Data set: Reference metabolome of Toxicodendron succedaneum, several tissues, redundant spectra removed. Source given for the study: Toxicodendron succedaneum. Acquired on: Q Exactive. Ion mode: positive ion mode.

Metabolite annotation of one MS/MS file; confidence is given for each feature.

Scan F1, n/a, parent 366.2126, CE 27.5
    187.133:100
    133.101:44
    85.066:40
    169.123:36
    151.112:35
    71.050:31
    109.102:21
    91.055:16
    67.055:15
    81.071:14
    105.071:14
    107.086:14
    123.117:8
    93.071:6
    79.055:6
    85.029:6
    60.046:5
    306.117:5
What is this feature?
C16H32NO8+; most likely C16H28O8 as [M+NH4]+. No structure assigned. Estimated probability 0.98.
Fragment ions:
187.133 C10H19O3+
169.123 C10H17O2+
151.112 C10H15O+
133.101 C10H13+
123.117 C9H15+
109.102 C8H13+
107.086 C8H11+
105.071 C8H9+
93.071 C7H9+
91.055 C7H7+
85.066 C5H9O+
85.029 C4H5O2+
81.071 C6H9+
79.055 C6H7+
71.050 C4H7O+
67.055 C5H7+

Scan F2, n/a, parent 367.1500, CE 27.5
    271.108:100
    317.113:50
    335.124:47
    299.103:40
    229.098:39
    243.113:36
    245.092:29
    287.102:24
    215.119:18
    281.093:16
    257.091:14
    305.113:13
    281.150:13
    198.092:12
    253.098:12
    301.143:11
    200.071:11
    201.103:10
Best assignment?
C17H23N2O7+; most likely C17H22N2O7 as [M+H]+. No structure assigned. Estimated probability 0.95.
Fragment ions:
335.124 C16H19N2O6+ (loss of CH4O)
317.113 C16H17N2O5+ (loss of CH6O2)
305.113 C15H17N2O5+ (loss of C2H6O2)
299.103 C16H15N2O4+ (loss of CH8O3)
287.102 C15H15N2O4+ (loss of C2H8O3)
281.150 C14H21N2O4+ (loss of C3H2O3)
281.093 C16H13N2O3+ (loss of CH10O4)
271.108 C15H15N2O3+ (loss of C2H8O4)
253.098 C15H13N2O2+
245.092 C13H13N2O3+
243.113 C14H15N2O2+
229.098 C13H13N2O2+
215.119 C13H15N2O+
201.103 C12H13N2O+
200.071 C12H10NO2+
198.092 C13H12NO+

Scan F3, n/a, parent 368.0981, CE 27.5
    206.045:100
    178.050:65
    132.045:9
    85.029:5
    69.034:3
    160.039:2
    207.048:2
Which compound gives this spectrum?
Ion formula C16H18NO9+; adduct and structure open. Estimated probability 1.00.
Fragment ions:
206.045 C10H8NO4+
178.050 C9H8NO3+
132.045 C8H6NO+
85.029 C4H5O2+

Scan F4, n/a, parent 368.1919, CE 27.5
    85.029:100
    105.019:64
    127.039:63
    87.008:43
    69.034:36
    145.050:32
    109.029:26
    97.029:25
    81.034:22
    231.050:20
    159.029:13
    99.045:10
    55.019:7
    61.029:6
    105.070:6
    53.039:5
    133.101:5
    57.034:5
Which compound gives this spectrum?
C15H30NO9+; most likely C15H26O9 as [M+NH4]+. No structure assigned. Class: Fatty Acyls. Estimated probability 1.00.
Fragment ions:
159.029 C6H7O5+
145.050 C6H9O4+
133.101 C10H13+
127.039 C6H7O3+
109.029 C6H5O2+
105.070 C8H9+
105.019 C3H5O4+
99.045 C5H7O2+
97.029 C5H5O2+
87.008 C3H3O3+
85.029 C4H5O2+
81.034 C5H5O+
69.034 C4H5O+
61.029 C2H5O2+
57.034 C3H5O+
55.019 C3H3O+
53.039 C4H5+
Chance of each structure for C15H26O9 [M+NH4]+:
0.18 CCCCCCOC1OC(COC(=O)CC(=O)O)C(O)C(O)C1O (in silico)
0.82 none of these

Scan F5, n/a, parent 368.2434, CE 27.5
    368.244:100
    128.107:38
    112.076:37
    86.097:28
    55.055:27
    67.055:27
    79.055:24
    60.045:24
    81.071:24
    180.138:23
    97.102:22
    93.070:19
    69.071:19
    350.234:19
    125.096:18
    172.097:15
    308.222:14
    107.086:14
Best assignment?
Ion formula C20H34NO5+; adduct and structure open. Estimated probability 0.98.
Fragment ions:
368.244 C20H34NO5+ precursor
350.234 C20H32NO4+ (loss of H2O)
308.222 C18H30NO3+ (loss of C2H4O2)
180.138 C11H18NO+
172.097 C8H14NO3+
128.107 C7H14NO+
125.096 C8H13O+
112.076 C6H10NO+
107.086 C8H11+
97.102 C7H13+
93.070 C7H9+
86.097 C5H12N+
81.071 C6H9+
79.055 C6H7+
69.071 C5H9+
67.055 C5H7+
60.045 C2H6NO+
55.055 C4H7+

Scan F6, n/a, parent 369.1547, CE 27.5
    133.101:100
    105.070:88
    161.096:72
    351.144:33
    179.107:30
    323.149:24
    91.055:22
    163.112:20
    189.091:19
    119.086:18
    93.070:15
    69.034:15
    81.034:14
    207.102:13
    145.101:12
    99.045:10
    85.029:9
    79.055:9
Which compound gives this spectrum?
Ion formula C18H25O8+; adduct and structure open. Estimated probability 0.98.
Fragment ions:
351.144 C18H23O7+ (loss of H2O)
323.149 C17H23O6+ (loss of CH2O2)
207.102 C12H15O3+
189.091 C12H13O2+
179.107 C11H15O2+
163.112 C11H15O+
161.096 C11H13O+
145.101 C11H13+
133.101 C10H13+
119.086 C9H11+
105.070 C8H9+
99.045 C5H7O2+
93.070 C7H9+
91.055 C7H7+
85.029 C4H5O2+
81.034 C5H5O+
79.055 C6H7+
69.034 C4H5O+

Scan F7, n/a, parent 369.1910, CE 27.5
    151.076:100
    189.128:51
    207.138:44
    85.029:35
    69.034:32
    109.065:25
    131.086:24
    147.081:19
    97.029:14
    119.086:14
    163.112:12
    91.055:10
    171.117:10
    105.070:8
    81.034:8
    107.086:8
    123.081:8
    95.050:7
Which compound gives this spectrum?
Ion formula C19H29O7+; adduct and structure open. Estimated probability 0.95.
Fragment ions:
207.138 C13H19O2+
189.128 C13H17O+
171.117 C13H15+
163.112 C11H15O+
151.076 C9H11O2+
147.081 C10H11O+
131.086 C10H11+
123.081 C8H11O+
119.086 C9H11+
109.065 C7H9O+
107.086 C8H11+
105.070 C8H9+
97.029 C5H5O2+
95.050 C6H7O+
91.055 C7H7+
85.029 C4H5O2+
81.034 C5H5O+
69.034 C4H5O+

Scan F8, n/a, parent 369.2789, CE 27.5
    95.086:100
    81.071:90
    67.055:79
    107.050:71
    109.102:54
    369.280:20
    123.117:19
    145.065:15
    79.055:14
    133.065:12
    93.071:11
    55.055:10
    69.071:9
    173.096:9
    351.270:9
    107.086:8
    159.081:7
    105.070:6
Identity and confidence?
Ion formula C25H37O2+; adduct and structure open. Estimated probability 0.99.
Fragment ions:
369.280 C25H37O2+ precursor
351.270 C25H35O+ (loss of H2O)
173.096 C12H13O+
159.081 C11H11O+
145.065 C10H9O+
133.065 C9H9O+
123.117 C9H15+
109.102 C8H13+
107.086 C8H11+
107.050 C7H7O+
105.070 C8H9+
95.086 C7H11+
93.071 C7H9+
81.071 C6H9+
79.055 C6H7+
69.071 C5H9+
67.055 C5H7+
55.055 C4H7+

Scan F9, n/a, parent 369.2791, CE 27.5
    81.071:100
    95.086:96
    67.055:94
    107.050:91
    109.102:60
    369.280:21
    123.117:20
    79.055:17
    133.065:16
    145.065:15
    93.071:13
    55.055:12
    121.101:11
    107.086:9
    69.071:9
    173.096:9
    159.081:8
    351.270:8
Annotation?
Ion formula C25H37O2+; adduct and structure open. Estimated probability 0.99.
Fragment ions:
369.280 C25H37O2+ precursor
351.270 C25H35O+ (loss of H2O)
173.096 C12H13O+
159.081 C11H11O+
145.065 C10H9O+
133.065 C9H9O+
123.117 C9H15+
121.101 C9H13+
109.102 C8H13+
107.086 C8H11+
107.050 C7H7O+
95.086 C7H11+
93.071 C7H9+
81.071 C6H9+
79.055 C6H7+
69.071 C5H9+
67.055 C5H7+
55.055 C4H7+

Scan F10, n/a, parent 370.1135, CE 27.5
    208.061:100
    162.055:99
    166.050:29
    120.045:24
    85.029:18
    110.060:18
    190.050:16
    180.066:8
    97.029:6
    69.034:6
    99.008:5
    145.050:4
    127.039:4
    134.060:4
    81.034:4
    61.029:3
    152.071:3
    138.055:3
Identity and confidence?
C16H20NO9+; most likely C16H19NO9 as [M+H]+. No structure assigned. Estimated probability 0.75.
Fragment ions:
208.061 C10H10NO4+
190.050 C10H8NO3+
180.066 C9H10NO3+
166.050 C8H8NO3+
162.055 C9H8NO2+
145.050 C6H9O4+
120.045 C7H6NO+
110.060 C6H8NO+
99.008 C4H3O3+
97.029 C5H5O2+
85.029 C4H5O2+
69.034 C4H5O+

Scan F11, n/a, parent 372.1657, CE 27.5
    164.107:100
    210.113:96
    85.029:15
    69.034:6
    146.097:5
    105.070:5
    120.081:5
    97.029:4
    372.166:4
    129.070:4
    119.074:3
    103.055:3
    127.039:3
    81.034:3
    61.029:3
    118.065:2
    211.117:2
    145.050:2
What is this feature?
C17H26NO8+; most likely C17H25NO8 as [M+H]+. No structure assigned. Class: Carboxylic acids and derivatives. Estimated probability 0.99.
Fragment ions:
372.166 C17H26NO8+ precursor
210.113 C11H16NO3+
164.107 C10H14NO+
146.097 C10H12N+
120.081 C8H10N+
105.070 C8H9+
97.029 C5H5O2+
85.029 C4H5O2+
69.034 C4H5O+
Chance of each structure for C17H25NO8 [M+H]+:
0.21 O=C(O)C(Cc1ccccc1)NCCOC1OC(CO)C(O)C(O)C1O (in silico)
0.79 none of these

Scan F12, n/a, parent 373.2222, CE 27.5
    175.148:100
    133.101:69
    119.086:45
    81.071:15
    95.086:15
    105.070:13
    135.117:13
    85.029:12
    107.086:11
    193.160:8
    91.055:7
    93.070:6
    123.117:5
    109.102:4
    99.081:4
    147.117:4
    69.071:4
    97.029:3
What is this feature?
C19H33O7+; most likely C19H32O7 as [M+H]+. No structure assigned. Estimated probability 0.90.
Fragment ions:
193.160 C13H21O+
175.148 C13H19+
135.117 C10H15+
133.101 C10H13+
123.117 C9H15+
119.086 C9H11+
107.086 C8H11+
105.070 C8H9+
95.086 C7H11+
93.070 C7H9+
91.055 C7H7+
85.029 C4H5O2+
81.071 C6H9+

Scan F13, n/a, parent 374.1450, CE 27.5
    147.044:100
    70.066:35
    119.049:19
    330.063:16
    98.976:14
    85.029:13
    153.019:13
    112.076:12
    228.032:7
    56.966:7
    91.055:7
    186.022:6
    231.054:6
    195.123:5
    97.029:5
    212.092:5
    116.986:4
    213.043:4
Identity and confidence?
Ion formula C16H24NO9+; adduct and structure open. Estimated probability 0.97.
Fragment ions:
212.092 C10H14NO4+
195.123 C8H19O5+
153.019 C7H5O4+
147.044 C9H7O2+
119.049 C8H7O+
97.029 C5H5O2+
91.055 C7H7+
85.029 C4H5O2+

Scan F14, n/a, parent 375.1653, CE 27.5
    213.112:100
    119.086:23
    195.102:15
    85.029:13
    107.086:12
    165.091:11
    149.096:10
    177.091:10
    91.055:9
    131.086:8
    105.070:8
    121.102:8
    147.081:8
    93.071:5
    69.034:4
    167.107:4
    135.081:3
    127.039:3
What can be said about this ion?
C17H27O9+; most likely C17H26O9 as [M+H]+. No structure assigned. Estimated probability 0.97.
Fragment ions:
213.112 C11H17O4+
195.102 C11H15O3+
177.091 C11H13O2+
165.091 C10H13O2+
149.096 C10H13O+
147.081 C10H11O+
131.086 C10H11+
121.102 C9H13+
119.086 C9H11+
107.086 C8H11+
105.070 C8H9+
93.071 C7H9+
91.055 C7H7+
85.029 C4H5O2+
69.034 C4H5O+

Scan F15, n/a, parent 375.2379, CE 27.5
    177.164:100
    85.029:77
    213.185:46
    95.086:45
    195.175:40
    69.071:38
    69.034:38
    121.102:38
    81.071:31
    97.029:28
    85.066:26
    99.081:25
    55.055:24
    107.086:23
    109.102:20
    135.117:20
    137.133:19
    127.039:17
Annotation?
Ion formula C19H35O7+; adduct and structure open. Estimated probability 1.00.
Fragment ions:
213.185 C13H25O2+
195.175 C13H23O+
177.164 C13H21+
137.133 C10H17+
135.117 C10H15+
127.039 C6H7O3+
121.102 C9H13+
109.102 C8H13+
107.086 C8H11+
99.081 C6H11O+
97.029 C5H5O2+
95.086 C7H11+
85.066 C5H9O+
85.029 C4H5O2+
81.071 C6H9+
69.071 C5H9+
69.034 C4H5O+
55.055 C4H7+

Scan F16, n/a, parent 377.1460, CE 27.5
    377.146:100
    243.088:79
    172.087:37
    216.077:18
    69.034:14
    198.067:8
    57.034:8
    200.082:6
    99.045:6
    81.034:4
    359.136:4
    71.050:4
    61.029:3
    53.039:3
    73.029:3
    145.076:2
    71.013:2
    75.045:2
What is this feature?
[M+H]+ of Riboflavin (C17H20N4O6); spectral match. Cc1cc2nc3c(=O)[nH]c(=O)nc-3n(CC(O)C(O)C(O)CO)c2cc1C.
Fragment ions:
377.146 C17H21N4O6+ precursor
359.136 C17H19N4O5+ (loss of H2O)
243.088 C12H11N4O2+ (piece *n1c2nc(=O)[nH]c(=O)c-2nc2cc(C)c(C)cc21)
216.077 C11H10N3O2+
200.082 C11H10N3O+
198.067 C11H8N3O+
172.087 C10H10N3+
99.045 C5H7O2+
81.034 C5H5O+
75.045 C3H7O2+
73.029 C3H5O2+
71.050 C4H7O+
71.013 C3H3O2+
69.034 C4H5O+
61.029 C2H5O2+
57.034 C3H5O+
53.039 C4H5+

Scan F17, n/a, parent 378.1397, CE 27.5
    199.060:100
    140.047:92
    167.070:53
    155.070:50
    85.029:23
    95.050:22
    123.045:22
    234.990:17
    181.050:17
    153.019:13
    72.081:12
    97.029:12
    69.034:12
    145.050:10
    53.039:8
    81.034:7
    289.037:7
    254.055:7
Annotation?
Ion formula C15H24NO10+; adduct and structure open. Class: Tannins. Estimated probability 1.00.
Fragment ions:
199.060 C9H11O5+
181.050 C9H9O4+
167.070 C9H11O3+
155.070 C8H11O3+
153.019 C7H5O4+
145.050 C6H9O4+
140.047 C7H8O3+•
123.045 C7H7O2+
97.029 C5H5O2+
95.050 C6H7O+
85.029 C4H5O2+
81.034 C5H5O+
69.034 C4H5O+
53.039 C4H5+

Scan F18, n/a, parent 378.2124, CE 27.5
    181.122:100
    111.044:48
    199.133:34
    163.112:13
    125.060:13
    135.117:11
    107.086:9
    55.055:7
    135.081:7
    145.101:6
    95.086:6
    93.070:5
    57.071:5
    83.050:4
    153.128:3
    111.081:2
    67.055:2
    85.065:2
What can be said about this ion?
C17H32NO8+; most likely C17H28O8 as [M+NH4]+. No structure assigned. Estimated probability 0.98.
Fragment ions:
199.133 C11H19O3+
181.122 C11H17O2+
163.112 C11H15O+
145.101 C11H13+
135.117 C10H15+
135.081 C9H11O+
125.060 C7H9O2+
111.044 C6H7O2+
107.086 C8H11+
95.086 C7H11+
93.070 C7H9+
83.050 C5H7O+
57.071 C4H9+
55.055 C4H7+

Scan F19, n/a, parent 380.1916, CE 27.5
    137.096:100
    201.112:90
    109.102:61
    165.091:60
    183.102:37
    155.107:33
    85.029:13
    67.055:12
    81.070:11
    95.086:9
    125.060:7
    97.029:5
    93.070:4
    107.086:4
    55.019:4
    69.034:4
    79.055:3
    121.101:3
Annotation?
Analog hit: Deoxyloganic acid (Not validated) | CC1CCC2C(C(=O)O)=COC(OC3OC(CO)C(O)C(O)C3O)C12 | [M+NH4]+ | delta +2.0157 | +H2. Likely C16H26O9, observed as [M+NH4]+. The formula is firmer than the structure.
Fragment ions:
201.112 C10H17O4+
183.102 C10H15O3+
165.091 C10H13O2+
155.107 C9H15O2+
137.096 C9H13O+
121.101 C9H13+
109.102 C8H13+
107.086 C8H11+
95.086 C7H11+
93.070 C7H9+
85.029 C4H5O2+
81.070 C6H9+
79.055 C6H7+
67.055 C5H7+
55.019 C3H3O+

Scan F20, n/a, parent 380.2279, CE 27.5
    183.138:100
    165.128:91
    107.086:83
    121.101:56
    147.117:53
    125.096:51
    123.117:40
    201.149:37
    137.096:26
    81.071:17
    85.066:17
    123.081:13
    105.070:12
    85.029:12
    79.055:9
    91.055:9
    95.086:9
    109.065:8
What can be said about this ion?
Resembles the [M+NH4]+ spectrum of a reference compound (CC(=O)CCC1=C(C)C(OC2OC(CO)C(O)C(O)C2O)C(O)CC1(C)C, m/z 406.2435); the precursor differs by -C2H2. Ion C17H34NO8+, neutral C17H30O8. Most simply C2H2 fewer, position undetermined. The formula is firmer than the structure.
Fragment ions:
201.149 C11H21O3+
183.138 C11H19O2+
165.128 C11H17O+
147.117 C11H15+
125.096 C8H13O+
123.117 C9H15+
123.081 C8H11O+
121.101 C9H13+
109.065 C7H9O+
107.086 C8H11+
105.070 C8H9+
95.086 C7H11+
91.055 C7H7+
85.029 C4H5O2+
81.071 C6H9+
79.055 C6H7+

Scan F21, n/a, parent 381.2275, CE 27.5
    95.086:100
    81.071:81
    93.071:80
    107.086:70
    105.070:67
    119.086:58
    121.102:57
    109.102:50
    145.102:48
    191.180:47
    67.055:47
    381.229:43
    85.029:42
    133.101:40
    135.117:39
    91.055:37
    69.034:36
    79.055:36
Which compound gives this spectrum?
Ion formula C21H33O6+; adduct and structure open. Estimated probability 0.96.
Fragment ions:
381.229 C21H33O6+ precursor
191.180 C14H23+
145.102 C11H13+
135.117 C10H15+
133.101 C10H13+
121.102 C9H13+
119.086 C9H11+
109.102 C8H13+
107.086 C8H11+
105.070 C8H9+
95.086 C7H11+
93.071 C7H9+
91.055 C7H7+
85.029 C4H5O2+
81.071 C6H9+
79.055 C6H7+
69.034 C4H5O+
67.055 C5H7+

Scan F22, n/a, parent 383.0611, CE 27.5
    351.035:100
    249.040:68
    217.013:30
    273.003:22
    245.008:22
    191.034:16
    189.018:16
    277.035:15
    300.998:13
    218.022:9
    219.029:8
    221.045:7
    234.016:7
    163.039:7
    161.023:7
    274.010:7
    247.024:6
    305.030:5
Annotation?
C16H15O11+; most likely C16H14O11 as [M+H]+. No structure assigned. Estimated probability 0.99.
Fragment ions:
351.035 C15H11O10+ (loss of CH4O)
305.030 C14H9O8+ (loss of C2H6O3)
277.035 C13H9O7+
249.040 C12H9O6+
247.024 C12H7O6+
221.045 C11H9O5+
219.029 C11H7O5+
191.034 C10H7O4+
163.039 C9H7O3+
161.023 C9H5O3+

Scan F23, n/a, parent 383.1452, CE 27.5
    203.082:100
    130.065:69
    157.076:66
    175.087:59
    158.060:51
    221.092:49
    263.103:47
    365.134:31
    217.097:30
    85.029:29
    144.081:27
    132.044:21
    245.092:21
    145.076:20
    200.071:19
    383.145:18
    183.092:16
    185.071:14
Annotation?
C17H23N2O8+; most likely C17H22N2O8 as [M+H]+. No structure assigned. Estimated probability 0.93.
Fragment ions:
383.145 C17H23N2O8+ precursor
365.134 C17H21N2O7+ (loss of H2O)
263.103 C13H15N2O4+
245.092 C13H13N2O3+
221.092 C11H13N2O3+
217.097 C12H13N2O2+
203.082 C11H11N2O2+
200.071 C12H10NO2+
185.071 C11H9N2O+
183.092 C12H11N2+
175.087 C10H11N2O+
158.060 C10H8NO+
157.076 C10H9N2+
145.076 C9H9N2+
144.081 C10H10N+
132.044 C8H6NO+
130.065 C9H8N+
85.029 C4H5O2+

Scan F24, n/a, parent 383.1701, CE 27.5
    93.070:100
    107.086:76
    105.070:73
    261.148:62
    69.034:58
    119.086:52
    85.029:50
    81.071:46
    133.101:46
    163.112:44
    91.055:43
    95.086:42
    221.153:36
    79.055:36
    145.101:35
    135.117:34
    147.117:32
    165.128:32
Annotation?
Ion formula C19H27O8+; adduct and structure open. Estimated probability 0.93.
Fragment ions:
261.148 C16H21O3+
221.153 C14H21O2+
165.128 C11H17O+
163.112 C11H15O+
147.117 C11H15+
145.101 C11H13+
135.117 C10H15+
133.101 C10H13+
119.086 C9H11+
107.086 C8H11+
105.070 C8H9+
95.086 C7H11+
93.070 C7H9+
91.055 C7H7+
85.029 C4H5O2+
81.071 C6H9+
79.055 C6H7+
69.034 C4H5O+

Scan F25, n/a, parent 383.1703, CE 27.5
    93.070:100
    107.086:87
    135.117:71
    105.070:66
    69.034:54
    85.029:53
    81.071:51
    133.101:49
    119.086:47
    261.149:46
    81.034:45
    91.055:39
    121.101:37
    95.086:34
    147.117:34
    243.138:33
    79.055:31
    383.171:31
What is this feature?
Ion formula C19H27O8+; adduct and structure open. Estimated probability 0.93.
Fragment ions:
383.171 C19H27O8+ precursor
261.149 C16H21O3+
243.138 C16H19O2+
147.117 C11H15+
135.117 C10H15+
133.101 C10H13+
121.101 C9H13+
119.086 C9H11+
107.086 C8H11+
105.070 C8H9+
95.086 C7H11+
93.070 C7H9+
91.055 C7H7+
85.029 C4H5O2+
81.071 C6H9+
81.034 C5H5O+
79.055 C6H7+
69.034 C4H5O+

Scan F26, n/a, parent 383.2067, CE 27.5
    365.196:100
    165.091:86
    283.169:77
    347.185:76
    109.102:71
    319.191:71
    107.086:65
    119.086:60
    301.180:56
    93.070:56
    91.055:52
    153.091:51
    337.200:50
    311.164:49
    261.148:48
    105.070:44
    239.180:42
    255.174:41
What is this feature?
C20H31O7+; most likely C20H30O7 as [M+H]+. No structure assigned. Estimated probability 0.92.
Fragment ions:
365.196 C20H29O6+ (loss of H2O)
347.185 C20H27O5+ (loss of 2 H2O)
319.191 C19H27O4+ (loss of CH2O2 + H2O)
311.164 C20H23O3+ (loss of H8O4)
301.180 C19H25O3+ (loss of CH6O4)
283.169 C19H23O2+
255.174 C18H23O+
239.180 C18H23+
165.091 C10H13O2+
153.091 C9H13O2+
119.086 C9H11+
109.102 C8H13+
107.086 C8H11+
105.070 C8H9+
93.070 C7H9+
91.055 C7H7+

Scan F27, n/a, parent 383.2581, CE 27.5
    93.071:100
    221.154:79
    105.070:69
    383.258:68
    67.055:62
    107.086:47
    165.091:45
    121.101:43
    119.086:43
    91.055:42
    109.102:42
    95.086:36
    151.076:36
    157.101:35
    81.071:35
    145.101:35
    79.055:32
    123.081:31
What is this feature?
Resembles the [M+H-H2O]+ spectrum of 5-[2-(furan-3-yl)ethyl]-8-hydroxy-5,6,8a-trimethyl-3,4,4a,6,7,8-hexahydronaphthalene-1-carboxylic acid (CC1CC(O)C2(C)C(C(=O)O)=CCCC2C1(C)CCc1ccoc1, m/z 315.1955); the precursor differs by +C5H8. Ion formula C25H35O3+. The scaffold is a hypothesis.
Fragment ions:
383.258 C25H35O3+ precursor
157.101 C12H13+
145.101 C11H13+
123.081 C8H11O+
121.101 C9H13+
119.086 C9H11+
109.102 C8H13+
107.086 C8H11+
105.070 C8H9+
95.086 C7H11+
93.071 C7H9+
91.055 C7H7+
81.071 C6H9+
79.055 C6H7+
67.055 C5H7+

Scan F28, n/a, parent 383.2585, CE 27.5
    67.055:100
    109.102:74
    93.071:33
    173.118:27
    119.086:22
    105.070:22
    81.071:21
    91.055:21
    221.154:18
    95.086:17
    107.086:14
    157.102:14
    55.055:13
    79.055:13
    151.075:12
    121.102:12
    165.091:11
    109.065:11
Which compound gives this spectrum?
Ion formula C25H35O3+; adduct and structure open. Estimated probability 1.00.
Fragment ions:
221.154 C14H21O2+
173.118 C9H17O3+
165.091 C10H13O2+
157.102 C12H13+
151.075 C9H11O2+
121.102 C9H13+
119.086 C9H11+
109.102 C8H13+
109.065 C7H9O+
107.086 C8H11+
105.070 C8H9+
95.086 C7H11+
93.071 C7H9+
91.055 C7H7+
81.071 C6H9+
79.055 C6H7+
67.055 C5H7+
55.055 C4H7+

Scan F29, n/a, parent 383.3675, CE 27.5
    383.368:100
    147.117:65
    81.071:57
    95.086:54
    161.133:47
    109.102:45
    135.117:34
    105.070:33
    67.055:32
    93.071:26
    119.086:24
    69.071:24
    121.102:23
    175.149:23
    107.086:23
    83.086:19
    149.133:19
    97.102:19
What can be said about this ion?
Ion formula C28H47+; adduct and structure open. Class: Steroids and steroid derivatives. Estimated probability 1.00.
Fragment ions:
383.368 C28H47+ precursor
175.149 C13H19+
161.133 C12H17+
149.133 C11H17+
147.117 C11H15+
135.117 C10H15+
121.102 C9H13+
119.086 C9H11+
109.102 C8H13+
107.086 C8H11+
105.070 C8H9+
97.102 C7H13+
95.086 C7H11+
93.071 C7H9+
83.086 C6H11+
81.071 C6H9+
69.071 C5H9+
67.055 C5H7+
Chance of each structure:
0.26 Campesterol, CC(C)C(C)CCC(C)C1CCC2C3CC=C4CC(O)CCC4(C)C3CCC12C as [M+H-H2O]+
0.04 6alpha-hydroxycampestanol, CC(C)C(C)CCC(C)C1CCC2C3CC(O)C4CC(O)CCC4(C)C3CCC12C as [M+H-2H2O]+
0.70 none of these
